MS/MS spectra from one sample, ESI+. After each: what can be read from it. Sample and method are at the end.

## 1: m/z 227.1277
# LARGE, above 50% of base peak
123.080 [C8H11O+ (loss of C4H8O3)]
# MEDIUM, 15-50%
79.054 [C6H7+ (loss of C6H12O4)], 109.065 [C7H9O+ (loss of C5H10O3)], 121.101 [C9H13+ (loss of C3H6O4)], 149.096 [C10H13O+ (loss of C2H6O3)], 169.086 [C9H13O3+ (loss of C3H6O)], 227.126 [C12H19O4+ (precursor)]
# SMALL, below 15%
67.054 [C5H7+ (loss of C7H12O4)], 91.054 [C7H7+ (loss of C5H12O4)], 93.070 [C7H9+ (loss of C5H10O4)], 95.049 [C6H7O+ (loss of C6H12O3)], 105.070 [C8H9+ (loss of C4H10O4)], 113.060 [C6H9O2+ (loss of C6H10O2)], 135.080 [C9H11O+ (loss of C3H8O3)]
Annotation?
The ion is C12H19O4+. It comes off at 237 s. Energy setting: 60.

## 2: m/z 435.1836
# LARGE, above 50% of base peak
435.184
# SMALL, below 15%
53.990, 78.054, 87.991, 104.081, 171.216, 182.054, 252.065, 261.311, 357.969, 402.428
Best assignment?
Unknown. It comes off at 230 s. Energy setting: 60.

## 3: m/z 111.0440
# LARGE, above 50% of base peak
111.044 [C6H7O2+ (precursor)]
# MEDIUM, 15-50%
55.054 [C4H7+ (loss of C2O2)], 83.049 [C5H7O+ (loss of CO)], 95.013 [C5H3O2+ (loss of CH4)], 97.008
# SMALL, below 15%
55.018 [C3H3O+ (loss of C3H4O)], 65.039 [C5H5+ (loss of CH2O2)], 68.026, 69.034 [C4H5O+ (loss of C2H2O)], 69.070, 78.998, 81.033 [C5H5O+ (loss of CH2O)], 93.070, 96.021 [C5H4O2+•]
What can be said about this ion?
The ion is C6H7O2+. It comes off at 236 s. Energy setting: 60.

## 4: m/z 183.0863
# LARGE, above 50% of base peak
69.034 [C4H5O+ (loss of C2H10O5)]
# MEDIUM, 15-50%
57.034 [C3H5O+ (loss of C3H10O5)], 61.029 [C2H5O2+ (loss of C4H10O4)], 83.049 [C5H7O+ (loss of CH8O5)], 85.029 [C4H5O2+ (loss of C2H10O4)], 111.044 [C6H7O2+ (loss of H8O4)], 129.055 [C6H9O3+ (loss of 3 H2O)]
# SMALL, below 15%
55.054 [C4H7+ (loss of C2H8O6)], 56.942, 71.049 [C4H7O+ (loss of C2H8O5)], 73.028 [C3H5O2+ (loss of C3H10O4)], 81.034 [C5H5O+ (loss of CH10O5)], 87.044 [C4H7O2+ (loss of C2H8O4)], 99.044 [C5H7O2+ (loss of CH8O4)]
Identity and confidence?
Tentative: Mannitol (C6H14O6, [M+H]+), C(O)(CO)C(O)C(O)C(O)CO, or a close isomer. It comes off at 233 s. Energy setting: 60.

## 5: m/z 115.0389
# LARGE, above 50% of base peak
69.034 [C4H5O+ (loss of CH2O2)], 87.008 [C3H3O3+ (loss of C2H4)], 115.039 [C5H7O3+ (precursor)]
# MEDIUM, 15-50%
55.018 [C3H3O+ (loss of C2H4O2)], 57.034 [C3H5O+ (loss of C2H2O2)], 59.049 [C3H7O+ (loss of C2O2)], 64.927, 69.070, 71.013 [C3H3O2+ (loss of C2H4O)], 85.028 [C4H5O2+ (loss of CH2O)], 87.044 [C4H7O2+ (loss of CO)], 97.029 [C5H5O2+ (loss of H2O)], 97.065
# SMALL, below 15%
73.065
Annotation?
The ion is C5H7O3+. It comes off at 235 s. Energy setting: 60.

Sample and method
Species: Cormus domestica
Acquired on: Thermo Q Exactive Orbitrap
Preparation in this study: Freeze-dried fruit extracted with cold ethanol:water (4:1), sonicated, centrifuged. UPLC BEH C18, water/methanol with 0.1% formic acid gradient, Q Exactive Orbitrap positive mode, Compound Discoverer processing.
Sample metadata: material: fruit; method: positive mode, data-dependent top5 MS2; time: T2 (ripening stage 2); extract: ethanol:water 4:1; chromatography: Reversed phase; ACQUITY UPLC BEH C18 (100 x 2.1mm,1.7um)
Study: Metabolomics analysis of Cormus domestica (L.) fruits and the valorisation of an ethnobotanical heritage of culinary and medicinal uses in Italy
Repository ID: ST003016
